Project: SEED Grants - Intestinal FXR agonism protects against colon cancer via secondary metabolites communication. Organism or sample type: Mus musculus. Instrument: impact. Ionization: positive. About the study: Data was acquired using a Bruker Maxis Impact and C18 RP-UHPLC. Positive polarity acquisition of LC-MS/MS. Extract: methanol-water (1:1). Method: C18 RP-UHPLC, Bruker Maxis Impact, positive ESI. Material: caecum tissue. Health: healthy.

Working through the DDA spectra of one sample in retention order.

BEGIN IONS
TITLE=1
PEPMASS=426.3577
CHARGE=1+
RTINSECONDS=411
79.0576 7
83.0788 10
84.0818 6 C5H10N+
85.0298 66
107.0903 8
109.1016 7 C8H13+
131.9608 8
133.1022 9 C10H13+
135.1152 13
140.9840 9
144.0159 7
144.0306 8
144.1013 7 C7H14NO2+
149.0141 7
153.1235 8
157.0150 13
165.1649 9
177.1720 7
178.1639 6
183.0975 8
201.0278 7
205.1950 11 C15H25+
211.1388 6
214.0019 11
247.2422 6 C18H31+ (C7H17NO4 lost)
283.1954 7
291.9520 7
314.3199 8
324.3272 44 C21H42NO+ (C4H6O3 lost)
327.0493 7
335.1877 7
367.2853 18 C22H39O4+ (C3H9N lost)
371.2953 14
373.0766 6
382.2618 6
426.3589 100 C25H48NO4+ precursor
END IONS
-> Lipid: CAR 18:1 (C25H47NO4, [M+H]+).

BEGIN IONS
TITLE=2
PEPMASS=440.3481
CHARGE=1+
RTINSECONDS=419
93.0717 8
95.0852 5 C7H11+
97.1028 4
107.0886 7
109.0989 5
111.1179 4
113.0707 59 C5H9N2O+
114.0578 10
115.0873 11 C5H11N2O+
116.0705 5 C5H10NO2+
121.1021 12 C9H13+
127.1135 4
135.1167 13 C10H15+
136.0783 11
139.1138 4
141.0656 6 C6H9N2O2+
149.1331 9 C11H17+
150.1380 4
153.1243 3
153.1429 2
159.0761 100 C6H11N2O3+
160.0771 10
165.0554 6
165.1645 4 C12H21+
176.1021 3 C6H14N3O3+
182.0792 4
191.1786 3 C14H23+
247.2416 15 C18H31+ (C6H15N3O4 lost)
248.2459 4
265.2523 23 C18H33O+ (C6H13N3O3 lost)
266.2514 4
283.2645 6
284.2698 3
340.3194 13
423.3214 3 C24H43N2O4+ (NH3 lost)
424.3234 3
END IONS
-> FA 18:1 amide of citrulline, C24H45N3O4, [M+H]+ (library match). Class: N-acyl amide.

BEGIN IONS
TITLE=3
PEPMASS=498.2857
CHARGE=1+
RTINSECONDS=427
196.1121 7 C14H14N+
197.1184 51
198.1217 7
210.1276 10 C15H16N+
211.1339 100 C12H19O3+
212.1375 16
498.2851 30 C24H45NNaO6S+ precursor
END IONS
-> The ion is C24H45NNaO6S+. This ion alone may not settle the call. (p = 0.92)

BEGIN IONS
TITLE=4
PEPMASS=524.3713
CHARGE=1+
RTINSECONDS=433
86.0972 3
104.1077 14 C5H14NO+
125.0000 6 C2H6O4P+
184.0737 100 C5H15NO4P+
185.0779 7
341.3044 12 C21H41O3+ (C5H14NO4P lost)
342.3092 3
506.3615 4 C26H53NO6P+ (H2O lost)
524.3696 15 C26H55NO7P+ precursor
END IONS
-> Fragments are those of a lysophosphatidylcholine. Mass fits LPC 18:0, C26H54NO7P, as [M+H]+.

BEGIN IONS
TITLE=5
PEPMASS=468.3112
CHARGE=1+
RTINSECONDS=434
91.0568 6
95.0876 3
105.0699 8 C8H9+
117.0704 5 C9H9+
119.0501 11 C8H7O+
119.0867 14
121.1006 3 C9H13+
123.0441 20 C7H7O2+
129.0731 3
133.1007 10 C10H13+
136.0762 100 C8H10NO+
137.0794 6
145.1017 3 C11H13+
147.0443 15 C9H7O2+
147.1173 5 C11H15+
155.0119 3
157.1011 9 C12H13+
161.1329 7 C12H17+
165.0555 64 C9H9O3+
166.0571 7
171.1180 4
175.1490 4 C13H19+
182.0823 37
183.0855 3
185.1309 3
189.1641 5 C14H21+
203.1778 7
204.0629 3
269.2266 8 C20H29+ (C9H13NO4 lost)
287.2385 5
294.3150 29
295.3251 7
312.3273 9
313.3266 5
392.2913 5
466.2952 4
END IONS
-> [M+H]+ of FA 20:4 amide of tyrosine, C29H41NO4; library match, given at the level the spectrum supports. The chain is known only by its carbons and double bonds.

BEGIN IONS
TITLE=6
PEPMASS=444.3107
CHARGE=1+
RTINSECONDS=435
91.0555 3
119.0491 11 C8H7O+
123.0445 19 C7H7O2+
136.0761 100 C8H10NO+
137.0796 7
147.0437 10 C9H7O2+
165.0549 67 C9H9O3+
166.0583 6
182.0816 34 C9H12NO3+
183.0848 2
END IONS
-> Lipid FA 18:2 amide of tyrosine (C27H41NO4, [M+H]+), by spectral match. (N-acyl amide)

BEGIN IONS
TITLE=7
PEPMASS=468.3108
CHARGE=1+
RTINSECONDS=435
91.0560 6
93.0711 3
98.9843 3
105.0716 7
107.0856 4 C8H11+
119.0498 10 C8H7O+
119.0859 9 C9H11+
121.1008 4 C9H13+
123.0442 15 C7H7O2+
129.0726 4
131.0863 3 C10H11+
133.1008 9 C10H13+
136.0759 100 C8H10NO+
137.0802 7
143.0860 5 C11H11+
145.1010 4 C11H13+
147.0439 19 C9H7O2+
147.1180 7
161.0988 3
161.1315 4
165.0547 56 C9H9O3+
166.0581 3
171.1156 5
182.0815 19 C9H12NO3+
185.1344 7
187.1522 3
189.1633 5 C14H21+
199.1476 3 C15H19+
203.1785 11
245.2222 3
269.2246 8
287.2368 4 C20H31O+ (C9H11NO3 lost)
294.3157 26
295.3187 6
312.3257 4
466.2913 7
END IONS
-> C29H41NO4, seen as [M+H]+: FA 20:4 amide of tyrosine.

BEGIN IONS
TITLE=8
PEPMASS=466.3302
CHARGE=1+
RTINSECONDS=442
84.0798 6
106.0776 7
123.0781 5
123.1144 4
135.1132 4
167.1486 6
175.1114 9 C12H15O+
182.0802 13 C9H12NO3+
203.1821 4
205.0596 4
207.1012 4 C12H15O3+
221.1657 5
271.8733 5
282.1034 5
294.1133 4
294.3163 100 C20H40N+ (C3H9O6P lost)
295.3189 28
296.3275 4
304.0157 4
304.3033 4
312.3261 44 C20H42NO+ (C3H7O5P lost)
313.3335 5
322.9055 5
351.9248 4
375.8175 4
382.4427 4
382.9835 5
387.0784 4
392.2870 9
393.2864 8
403.8205 4
413.8039 4
421.7618 4
447.8466 4
448.3216 6
466.3338 12 C23H49NO6P+ precursor
END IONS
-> Ion C23H49NO6P+, likely [M+H]+ of C23H48NO6P; structure open. Likely class: Glycerophospholipids. (p = 0.91).
Chance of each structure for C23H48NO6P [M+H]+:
0.09 CCCCCCCCC=CCCCCCCCCNCCOP(=O)(O)OCC(O)CO (in silico)
0.91 none of these

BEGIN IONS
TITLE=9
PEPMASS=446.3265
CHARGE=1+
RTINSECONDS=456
119.0501 11 C8H7O+
121.0642 3
123.0450 17 C7H7O2+
136.0760 100 C8H10NO+
137.0789 9
147.0453 12
165.0548 75 C9H9O3+
166.0581 7
182.0815 40 C9H12NO3+
183.0853 4
END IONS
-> The ion is C27H44NO4+. (p = 1.00)

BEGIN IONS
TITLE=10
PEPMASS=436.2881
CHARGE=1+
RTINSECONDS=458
91.0550 18 C7H7+
93.0716 13
95.0843 9
103.0563 9
104.0547 35
105.0692 35 C8H9+
107.0876 21
117.0698 15 C9H9+
119.0863 42 C9H11+
121.1019 9 C9H13+
122.1069 10
129.0700 22 C10H9+
131.0852 25 C10H11+
133.0314 100 C5H9O2S+
133.1008 56 C10H13+
134.0374 9
135.1158 23
143.0852 26 C11H11+
145.0986 12
147.1161 21 C11H15+
150.0584 90 C5H12NO2S+
157.1006 13 C12H13+
159.1163 21 C12H15+
161.1333 17 C12H17+
171.1199 18 C10H19S+
185.1300 21
186.1342 10
189.1638 16 C14H21+
199.1468 11
201.1604 11
203.1781 21
204.1812 11
259.2103 11
269.2266 10 C20H29+ (C5H13NO3S lost)
287.2372 14 C20H31O+ (C5H11NO2S lost)
388.2876 33
END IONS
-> Ion C25H42NO3S+, likely [M+H]+ of C25H41NO3S; structure open. (p = 0.98)

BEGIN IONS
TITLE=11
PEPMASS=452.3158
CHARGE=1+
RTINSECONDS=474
91.0545 4 C7H7+
93.0688 2
95.0866 2
103.0550 7 C8H7+
105.0705 6 C8H9+
109.0998 2
117.0720 5
119.0856 12 C9H11+
120.0814 100 C8H10N+
121.0839 7
129.0698 5 C10H9+
131.0511 4
131.0865 4 C10H11+
133.1020 9 C10H13+
135.1206 2
147.1167 3 C11H15+
149.0596 3 C9H9O2+
157.0997 3
161.1311 6
166.0871 39 C9H12NO2+
171.1186 4
175.1101 2
185.1318 4 C14H17+
189.1643 3 C14H21+
199.1513 2
203.1776 8
204.1802 2
213.1663 3
269.2258 5 C20H29+ (C9H13NO3 lost)
287.2358 3 C20H31O+ (C9H11NO2 lost)
450.3035 3
END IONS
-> Lipid FA 20:4 amide of phenylalanine (C29H41NO3, [M+H]+), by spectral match.

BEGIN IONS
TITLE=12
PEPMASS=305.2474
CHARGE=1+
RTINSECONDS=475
91.0563 63
93.0706 56 C7H9+
95.0863 47 C7H11+
97.1019 18 C7H13+
103.0543 18 C8H7+
105.0692 48 C8H9+
107.0865 70 C8H11+ (C12H22O2 lost)
109.1040 25
117.0712 17
119.0851 100 C9H11+ (C11H22O2 lost)
121.0665 18
121.1009 41 C9H13+ (C11H20O2 lost)
129.0690 34 C10H9+ (C10H24O2 lost)
131.0852 68 C10H11+ (C10H22O2 lost)
133.1019 67 C10H13+ (C10H20O2 lost)
135.0807 17 C9H11O+ (C11H22O lost)
135.1145 18
135.1378 15
143.0811 16
147.1155 48
149.1331 16 C11H17+ (C9H16O2 lost)
159.1164 22 C12H15+ (C8H18O2 lost)
161.0968 22 C11H13O+ (C9H20O lost)
161.1338 24
162.1378 21
163.1470 16
171.1195 30
175.1201 20
175.1501 15
185.1329 40
203.1788 23 C15H23+ (C5H10O2 lost)
217.1603 16
221.1555 20
245.2250 18
287.2383 19
305.2513 18
END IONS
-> The ion is C20H33O2+. (p = 1.00).
Chance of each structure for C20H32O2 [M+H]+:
0.09 Drostanolone, CC1CC2(C)C(CCC3C4CCC(O)C4(C)CCC32)CC1=O
0.04 CC1CC2C3CCC4CC(=O)CCC4(C)C3CCC2(C)C1O
0.87 none of these

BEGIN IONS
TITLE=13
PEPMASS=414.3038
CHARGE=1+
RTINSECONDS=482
95.0836 3
102.0557 6 C4H8NO2+
104.0531 44 C4H10NS+
105.0351 2
105.0521 2
107.0844 8
109.1045 4
111.1179 2
120.0780 5
121.1014 5 C9H13+
133.0323 100 C5H9O2S+
134.0341 3
135.1168 5 C10H15+
148.0822 2
149.1322 7 C11H17+
150.0583 77 C5H12NO2S+
150.1102 2
151.0620 4
152.0589 3
247.2417 4 C18H31+ (C5H13NO3S lost)
290.2842 5 C20H36N+ (C3H8O3S lost)
320.2962 19 C21H38NO+ (C2H6O2S lost)
321.2973 3
366.2985 49
367.3014 15
368.3060 2
412.2843 2
END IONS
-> [M+H]+ of FA 18:1 amide of methionine, C23H43NO3S; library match, given at the level the spectrum supports.

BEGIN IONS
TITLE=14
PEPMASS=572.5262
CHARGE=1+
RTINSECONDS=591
86.0633 5
97.1038 3
109.1034 5
136.0963 3
149.1318 4
158.1539 4
162.9258 3
168.9184 4
185.8887 4
213.1075 3
239.9971 3
240.2675 6
244.0869 3
252.2702 14
253.2710 5
264.2698 42
265.2579 19
266.2538 7
270.2764 6
272.2608 5
282.2800 100 C18H36NO+
283.2869 23
286.9372 4
299.9449 4
300.2906 49 C18H38NO2+
301.2896 5 C22H37+
309.1018 3
314.2770 4
324.2961 5
332.3300 4
343.2296 4
347.1783 4
536.5070 17
554.5142 31 C34H68NO4+ (H2O lost)
555.5159 13
556.5186 6
END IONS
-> Ion C34H70NO5+, likely [M+H]+ of C34H69NO5; structure open. (p = 0.96)

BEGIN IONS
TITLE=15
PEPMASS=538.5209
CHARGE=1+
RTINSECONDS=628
252.2678 15 C17H34N+
253.2715 3
264.2692 100 C18H34N+
265.2726 19
282.2792 13 C18H36NO+
520.5058 2
END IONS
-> Cer 18:1;O2/16:0, C34H67NO3, [M+H]+; ceramide by its class-specific fragments.

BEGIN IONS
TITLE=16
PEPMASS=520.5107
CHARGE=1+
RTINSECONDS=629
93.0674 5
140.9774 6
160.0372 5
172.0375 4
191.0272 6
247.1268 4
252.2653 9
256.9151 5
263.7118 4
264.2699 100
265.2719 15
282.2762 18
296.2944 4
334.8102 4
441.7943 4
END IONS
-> Cer 18:1;O2/16:0, C34H67NO3, [M+H-H2O]+; ceramide by its class-specific fragments.
